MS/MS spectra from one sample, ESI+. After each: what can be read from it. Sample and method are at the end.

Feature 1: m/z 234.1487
{"mz": [101.0604,109.0284,135.0804,174.1277,175.0395,193.0972,193.1223,216.1030,216.1389,234.1485], "intensity": [7,21,15,100,6,15,34,5,6,16], "assignment": ["C5H9O2+ (C9H11N lost)","C6H5O2+ (C8H15N lost)","C9H11O+ (C5H9NO lost)","C12H16N+ (C2H4O2 lost)","","","C12H17O2+ (C2H3N lost)","","C14H18NO+ (H2O lost)","precursor"]}
Interpretation: The ion is C14H20NO2+. RT = 11.9 min

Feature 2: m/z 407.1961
{"mz": [69.0706,107.0492,188.0707,198.1278,205.0966,214.1223,227.1539,256.1328,273.1599,339.1312], "intensity": [15,16,34,12,17,13,19,100,14,13], "assignment": ["C5H9+","C7H7O+","C11H10NO2+","C14H16N+","C11H13N2O2+","C14H16NO+ (C10H11NO3 lost)","C15H19N2+ (C9H8O4 lost)","C16H18NO2+ (C8H9NO2 lost)","C16H21N2O2+ (C8H6O2 lost)",""]}
Interpretation: Tentative composition C24H27N2O4+. RT = 12.0 min

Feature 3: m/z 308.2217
{"mz": [59.0500,72.0496,101.0600,125.9781,131.9291,175.1118,221.0719,278.0032,290.2112,308.2215], "intensity": [17,2,3,1,2,3,3,1,8,100], "assignment": ["C3H7O+","","C5H9O2+","","","C12H15O+ (C6H15NO2 lost)","","","C18H28NO2+ (H2O lost)","precursor"]}
Interpretation: The ion is C18H30NO3+. RT = 12.1 min.
Ranked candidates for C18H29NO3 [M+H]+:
O=C(O)CC1(CN2CC3(CCCCC3)CC2=O)CCCCC1: 0.14
none of these: 0.86

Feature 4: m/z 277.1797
{"mz": [107.0858,121.1014,149.0961,151.1117,161.0960,163.1117,167.1066,241.1583,259.1692,277.1797], "intensity": [48,32,70,43,20,23,57,30,100,98], "assignment": ["C8H11+ (C9H14O3 lost)","C9H13+ (C8H12O3 lost)","C10H13O+ (C7H12O2 lost)","C10H15O+ (C7H10O2 lost)","C11H13O+ (C6H12O2 lost)","C11H15O+ (C6H10O2 lost)","C10H15O2+ (C7H10O lost)","C17H21O+ (2 H2O lost)","C17H23O2+ (H2O lost)","precursor"]}
Interpretation: The ion is C17H25O3+. RT = 12.2 min

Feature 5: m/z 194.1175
{"mz": [59.0500,81.0705,87.0442,89.0601,133.0859,135.0435,135.0802,135.1164,148.0753,194.1172], "intensity": [14,15,10,74,28,13,28,12,15,100], "assignment": ["C3H7O+ (C8H9NO lost)","C6H9+ (C5H7NO2 lost)","C4H7O2+ (C7H9N lost)","","","C8H7O2+ (C3H9N lost)","C9H11O+ (C2H5NO lost)","C10H15+ (CHNO2 lost)","C9H10NO+ (C2H6O lost)","precursor"]}
Interpretation: The ion is C11H16NO2+. RT = 12.0 min

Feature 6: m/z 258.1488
{"mz": [69.0706,212.1067,213.1101,216.1384,230.1171,240.1017], "intensity": [7,100,11,6,4,5], "assignment": ["C5H9+ (C11H11NO2 lost)","C14H14NO+ (C2H6O lost)","","C14H18NO+ (C2H2O lost)","",""]}
Interpretation: Likely formula C16H19NO2 ([M+H]+, ion C16H20NO2+). RT = 11.9 min

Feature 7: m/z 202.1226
{"mz": [69.0706,114.0915,156.1015,161.1070,162.0549,162.1276,202.1229], "intensity": [16,3,4,9,4,100,17], "assignment": ["C5H9+ (C8H7NO lost)","","","","","","precursor"]}
Interpretation: Tentative composition C13H16NO+. RT = 12.2 min

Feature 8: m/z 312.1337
{"mz": [118.0655,185.0714,195.1013,213.0649,228.1013,248.1193,266.1284,267.1328,295.0612,312.1335], "intensity": [9,12,14,18,15,4,100,11,12,64], "assignment": ["C8H8N+ (C9H10N2O3 lost)","C11H9N2O+ (C6H9NO2 lost)","C11H15O3+ (C6H3N3 lost)","C12H9N2O2+ (C5H9NO lost)","C14H14NO2+ (C3H4N2O lost)","C16H14N3+ (CH2O2 + H2O lost)","C16H16N3O+ (CH2O2 lost)","","","precursor"]}
Interpretation: Likely formula C17H17N3O3 ([M+H]+, ion C17H18N3O3+). RT = 12.0 min.
Ranked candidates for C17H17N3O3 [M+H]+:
CC(C)C(NC(=O)c1cc2c(cn1)[nH]c1ccccc12)C(=O)O: 0.31
CC(C)C(NC(=O)c1nccc2c1[nH]c1ccccc12)C(=O)O (in silico): 0.09
none of these: 0.60

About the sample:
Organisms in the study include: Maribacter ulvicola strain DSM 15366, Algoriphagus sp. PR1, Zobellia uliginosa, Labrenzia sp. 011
Preparation in this study: Cultures in marine broth; SPE extraction eluted with 20, 50 and 100% methanol; analysed by high-resolution ESI LC-MS/MS.
This injection: extract: SPE with methanol steps (20, 50, 100%); medium: marine broth
Dataset: SPE extracts of four marine bacteria cultured in marine broth
